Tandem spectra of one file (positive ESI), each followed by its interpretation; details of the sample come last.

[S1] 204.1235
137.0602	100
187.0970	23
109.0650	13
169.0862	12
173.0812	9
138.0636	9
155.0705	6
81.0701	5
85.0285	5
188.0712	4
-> The ion is C9H18NO4+. Elutes at 2.3 min.
Peak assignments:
- 81.0701 C6H9+
- 85.0285 C4H5O2+
- 109.0650 C7H9O+
- 137.0602 C8H9O2+
- 155.0705 C8H11O3+
- 169.0862 C9H13O3+
- 173.0812 C8H13O4+
- 187.0970 C9H15O4+

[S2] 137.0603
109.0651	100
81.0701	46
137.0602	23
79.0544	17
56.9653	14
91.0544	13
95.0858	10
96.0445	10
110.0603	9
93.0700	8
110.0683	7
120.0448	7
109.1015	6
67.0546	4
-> The ion is C8H9O2+. Elutes at 2.3 min.
Peak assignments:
- 79.0544 C6H7+
- 81.0701 C6H9+
- 91.0544 C7H7+
- 93.0700 C7H9+
- 109.0651 C7H9O+
- 137.0602 C8H9O2+ (precursor)

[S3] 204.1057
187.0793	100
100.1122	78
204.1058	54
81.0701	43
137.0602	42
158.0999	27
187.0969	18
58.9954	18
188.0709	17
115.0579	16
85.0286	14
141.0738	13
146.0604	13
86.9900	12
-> C9H18NO2S+; most likely C9H17NO2S as [M+H]+. No structure assigned. Class: Carboxylic acids and derivatives. Elutes at 2.4 min.
Peak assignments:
- 58.9954 C2H3S+
- 81.0701 C6H9+
- 85.0286 C4H5O2+
- 86.9900 C3H3OS+
- 100.1122 C6H14N+
- 115.0579 C6H11S+
- 141.0738 C8H13S+
- 158.0999 C8H16NS+
- 187.0793 C9H15O2S+
- 204.1058 C9H18NO2S+ (precursor)
Candidates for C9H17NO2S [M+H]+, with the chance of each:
- 2-pentyl-1,3-thiazolidine-4-carboxylic acid, CCCCCC1NC(C(=O)O)CS1, p=26%
- 2-pentan-2-yl-1,3-thiazolidine-4-carboxylic acid, CCCC(C)C1NC(C(=O)O)CS1, p=14%
- not listed, p=60%

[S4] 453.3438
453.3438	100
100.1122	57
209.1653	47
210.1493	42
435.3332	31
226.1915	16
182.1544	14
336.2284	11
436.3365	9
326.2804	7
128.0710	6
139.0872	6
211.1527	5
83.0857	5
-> The ion is C24H45N4O4+. Elutes at 2.5 min.
Peak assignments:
- 83.0857 C6H11+
- 100.1122 C6H14N+
- 128.0710 C6H10NO2+
- 139.0872 C7H11N2O+
- 182.1544 C11H20NO+
- 209.1653 C12H21N2O+
- 210.1493 C12H20NO2+
- 226.1915 C12H24N3O+
- 326.2804 C18H36N3O2+
- 336.2284 C18H30N3O3+
- 435.3332 C24H43N4O3+
- 453.3438 C24H45N4O4+ (precursor)

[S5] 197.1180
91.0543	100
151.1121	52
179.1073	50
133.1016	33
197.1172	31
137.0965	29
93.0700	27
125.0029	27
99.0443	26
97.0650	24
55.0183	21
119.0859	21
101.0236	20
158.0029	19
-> The ion is C11H17O3+. Elutes at 2.5 min.
Peak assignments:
- 55.0183 C3H3O+
- 91.0543 C7H7+
- 93.0700 C7H9+
- 97.0650 C6H9O+
- 99.0443 C5H7O2+
- 101.0236 C4H5O3+
- 119.0859 C9H11+
- 133.1016 C10H13+
- 137.0965 C9H13O+
- 151.1121 C10H15O+
- 179.1073 C11H15O2+
- 197.1172 C11H17O3+ (precursor)

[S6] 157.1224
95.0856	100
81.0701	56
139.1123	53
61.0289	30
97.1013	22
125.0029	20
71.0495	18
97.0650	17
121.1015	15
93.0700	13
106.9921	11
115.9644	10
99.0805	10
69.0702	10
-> The ion is C9H17O2+. Possibly formed in the source. Elutes at 2.5 min.
Peak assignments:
- 61.0289 C2H5O2+
- 69.0702 C5H9+
- 71.0495 C4H7O+
- 81.0701 C6H9+
- 93.0700 C7H9+
- 95.0856 C7H11+
- 97.0650 C6H9O+
- 97.1013 C7H13+
- 99.0805 C6H11O+
- 121.1015 C9H13+
- 139.1123 C9H15O+

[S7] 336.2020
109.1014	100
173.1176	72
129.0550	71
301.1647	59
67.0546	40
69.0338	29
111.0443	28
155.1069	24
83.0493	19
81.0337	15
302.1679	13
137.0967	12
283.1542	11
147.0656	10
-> C15H30NO7+; most likely C15H26O7 as [M+NH4]+. No structure assigned. Elutes at 2.6 min.
Peak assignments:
- 67.0546 C5H7+
- 69.0338 C4H5O+
- 81.0337 C5H5O+
- 83.0493 C5H7O+
- 109.1014 C8H13+
- 111.0443 C6H7O2+
- 129.0550 C6H9O3+
- 137.0967 C9H13O+
- 147.0656 C6H11O4+
- 155.1069 C9H15O2+
- 173.1176 C9H17O3+
- 283.1542 C15H23O5+
- 301.1647 C15H25O6+

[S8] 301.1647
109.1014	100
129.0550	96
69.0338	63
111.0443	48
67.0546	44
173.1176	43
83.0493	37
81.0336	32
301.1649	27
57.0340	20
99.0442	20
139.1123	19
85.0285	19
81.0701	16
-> The ion is C15H25O6+. Elutes at 2.6 min.
Peak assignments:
- 57.0340 C3H5O+
- 67.0546 C5H7+
- 69.0338 C4H5O+
- 81.0336 C5H5O+
- 81.0701 C6H9+
- 83.0493 C5H7O+
- 85.0285 C4H5O2+
- 99.0442 C5H7O2+
- 109.1014 C8H13+
- 111.0443 C6H7O2+
- 129.0550 C6H9O3+
- 139.1123 C9H15O+
- 173.1176 C9H17O3+
- 301.1649 C15H25O6+ (precursor)

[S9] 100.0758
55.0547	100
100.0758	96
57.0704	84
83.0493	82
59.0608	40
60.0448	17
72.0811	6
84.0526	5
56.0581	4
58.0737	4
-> The ion is C5H10NO+. Elutes at 2.8 min.
Peak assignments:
- 55.0547 C4H7+
- 57.0704 C4H9+
- 60.0448 C2H6NO+
- 72.0811 C4H10N+
- 83.0493 C5H7O+
- 100.0758 C5H10NO+ (precursor)

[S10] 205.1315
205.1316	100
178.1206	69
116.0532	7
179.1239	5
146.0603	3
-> The ion is C10H18N2NaO+. Elutes at 2.8 min.
Peak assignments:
- 178.1206 C9H17NNaO+
- 205.1316 C10H18N2NaO+ (precursor)

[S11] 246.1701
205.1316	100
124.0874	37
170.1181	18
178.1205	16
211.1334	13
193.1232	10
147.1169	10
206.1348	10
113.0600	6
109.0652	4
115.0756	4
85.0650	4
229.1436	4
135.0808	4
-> The ion is C12H24NO4+. Elutes at 2.9 min.
Peak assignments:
- 85.0650 C5H9O+
- 109.0652 C7H9O+
- 113.0600 C6H9O2+
- 115.0756 C6H11O2+
- 147.1169 C11H15+
- 170.1181 C9H16NO2+
- 193.1232 C12H17O2+
- 211.1334 C12H19O3+

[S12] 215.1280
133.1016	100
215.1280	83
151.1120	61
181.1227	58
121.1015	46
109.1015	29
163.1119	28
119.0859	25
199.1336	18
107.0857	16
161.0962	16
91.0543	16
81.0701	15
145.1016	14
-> The ion is C11H19O4+. Elutes at 3.0 min.
Peak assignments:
- 81.0701 C6H9+
- 91.0543 C7H7+
- 107.0857 C8H11+
- 109.1015 C8H13+
- 119.0859 C9H11+
- 121.1015 C9H13+
- 133.1016 C10H13+
- 151.1120 C10H15O+
- 161.0962 C11H13O+
- 215.1280 C11H19O4+ (precursor)

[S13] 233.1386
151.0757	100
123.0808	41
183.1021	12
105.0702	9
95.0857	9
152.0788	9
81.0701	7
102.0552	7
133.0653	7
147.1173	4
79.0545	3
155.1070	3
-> C11H21O5+; most likely C11H20O5 as [M+H]+. No structure assigned. Elutes at 3.0 min.
Peak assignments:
- 81.0701 C6H9+
- 95.0857 C7H11+
- 105.0702 C8H9+
- 123.0808 C8H11O+
- 133.0653 C9H9O+
- 151.0757 C9H11O2+
- 183.1021 C10H15O3+

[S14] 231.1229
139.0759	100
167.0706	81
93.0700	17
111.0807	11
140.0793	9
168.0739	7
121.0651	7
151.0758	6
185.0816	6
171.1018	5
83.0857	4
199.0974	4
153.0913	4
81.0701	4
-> C11H19O5+; most likely C11H18O5 as [M+H]+. No structure assigned. Elutes at 3.1 min.
Peak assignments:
- 81.0701 C6H9+
- 83.0857 C6H11+
- 93.0700 C7H9+
- 111.0807 C7H11O+
- 121.0651 C8H9O+
- 139.0759 C8H11O2+
- 151.0758 C9H11O2+
- 153.0913 C9H13O2+
- 167.0706 C9H11O3+
- 171.1018 C9H15O3+
- 185.0816 C9H13O4+
- 199.0974 C10H15O4+
Candidates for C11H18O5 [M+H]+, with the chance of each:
- dimethyl 4-oxononanedioate, COC(=O)CCCCC(=O)CCC(=O)OC, p=18%
- not listed, p=82%

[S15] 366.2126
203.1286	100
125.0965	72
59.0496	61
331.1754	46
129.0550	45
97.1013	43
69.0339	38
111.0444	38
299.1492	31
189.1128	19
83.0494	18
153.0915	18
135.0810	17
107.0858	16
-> C16H32NO8+; most likely C16H28O8 as [M+NH4]+. No structure assigned. Elutes at 3.1 min.
Peak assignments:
- 59.0496 C3H7O+
- 69.0339 C4H5O+
- 83.0494 C5H7O+
- 97.1013 C7H13+
- 107.0858 C8H11+
- 111.0444 C6H7O2+
- 125.0965 C8H13O+
- 129.0550 C6H9O3+
- 135.0810 C9H11O+
- 153.0915 C9H13O2+
- 189.1128 C9H17O4+
- 203.1286 C10H19O4+
- 299.1492 C15H23O6+
- 331.1754 C16H27O7+

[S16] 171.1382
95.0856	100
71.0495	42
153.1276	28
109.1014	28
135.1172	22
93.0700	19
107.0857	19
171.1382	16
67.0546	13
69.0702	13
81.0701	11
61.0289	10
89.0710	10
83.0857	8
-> C10H19O2+; most likely C10H18O2 as [M+H]+. No structure assigned. Elutes at 3.1 min.
Peak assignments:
- 61.0289 C2H5O2+
- 67.0546 C5H7+
- 69.0702 C5H9+
- 71.0495 C4H7O+
- 81.0701 C6H9+
- 83.0857 C6H11+
- 93.0700 C7H9+
- 95.0856 C7H11+
- 107.0857 C8H11+
- 109.1014 C8H13+
- 135.1172 C10H15+
- 153.1276 C10H17O+
- 171.1382 C10H19O2+ (precursor)

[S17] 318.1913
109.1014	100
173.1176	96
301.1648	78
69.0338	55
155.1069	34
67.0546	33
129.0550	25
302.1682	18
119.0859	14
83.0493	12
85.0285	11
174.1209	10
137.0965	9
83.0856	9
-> C15H28NO6+; most likely C15H24O6 as [M+NH4]+. No structure assigned. Elutes at 3.2 min.
Peak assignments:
- 67.0546 C5H7+
- 69.0338 C4H5O+
- 83.0493 C5H7O+
- 83.0856 C6H11+
- 85.0285 C4H5O2+
- 109.1014 C8H13+
- 119.0859 C9H11+
- 129.0550 C6H9O3+
- 137.0965 C9H13O+
- 155.1069 C9H15O2+
- 173.1176 C9H17O3+
- 301.1648 C15H25O6+

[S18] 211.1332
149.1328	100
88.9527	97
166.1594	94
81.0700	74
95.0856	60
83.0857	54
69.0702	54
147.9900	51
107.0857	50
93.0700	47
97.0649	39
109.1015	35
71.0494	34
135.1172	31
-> The ion is C12H19O3+. Elutes at 3.3 min.
Peak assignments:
- 69.0702 C5H9+
- 71.0494 C4H7O+
- 81.0700 C6H9+
- 83.0857 C6H11+
- 93.0700 C7H9+
- 95.0856 C7H11+
- 97.0649 C6H9O+
- 107.0857 C8H11+
- 109.1015 C8H13+
- 135.1172 C10H15+
- 149.1328 C11H17+

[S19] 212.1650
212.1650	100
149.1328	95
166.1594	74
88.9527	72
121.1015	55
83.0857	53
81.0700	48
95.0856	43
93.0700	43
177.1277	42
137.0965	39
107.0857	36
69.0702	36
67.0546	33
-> The ion is C12H22NO2+. Elutes at 3.3 min.
Peak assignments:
- 67.0546 C5H7+
- 69.0702 C5H9+
- 81.0700 C6H9+
- 83.0857 C6H11+
- 93.0700 C7H9+
- 95.0856 C7H11+
- 107.0857 C8H11+
- 121.1015 C9H13+
- 137.0965 C9H13O+
- 149.1328 C11H17+
- 166.1594 C11H20N+
- 177.1277 C12H17O+
- 212.1650 C12H22NO2+ (precursor)

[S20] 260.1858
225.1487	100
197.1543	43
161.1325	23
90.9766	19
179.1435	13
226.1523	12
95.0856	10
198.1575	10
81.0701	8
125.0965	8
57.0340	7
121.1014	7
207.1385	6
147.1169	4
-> C13H26NO4+; most likely C13H22O4 as [M+NH4]+. No structure assigned. Elutes at 3.4 min.
Peak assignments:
- 57.0340 C3H5O+
- 81.0701 C6H9+
- 95.0856 C7H11+
- 121.1014 C9H13+
- 125.0965 C8H13O+
- 161.1325 C12H17+
- 179.1435 C12H19O+
- 197.1543 C12H21O2+
- 207.1385 C13H19O2+
- 225.1487 C13H21O3+

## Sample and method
Species: Mus musculus
Acquired on: Q Exactive
Study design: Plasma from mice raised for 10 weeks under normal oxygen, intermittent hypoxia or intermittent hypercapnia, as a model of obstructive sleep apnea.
Material: blood plasma
Time: 10 weeks
Data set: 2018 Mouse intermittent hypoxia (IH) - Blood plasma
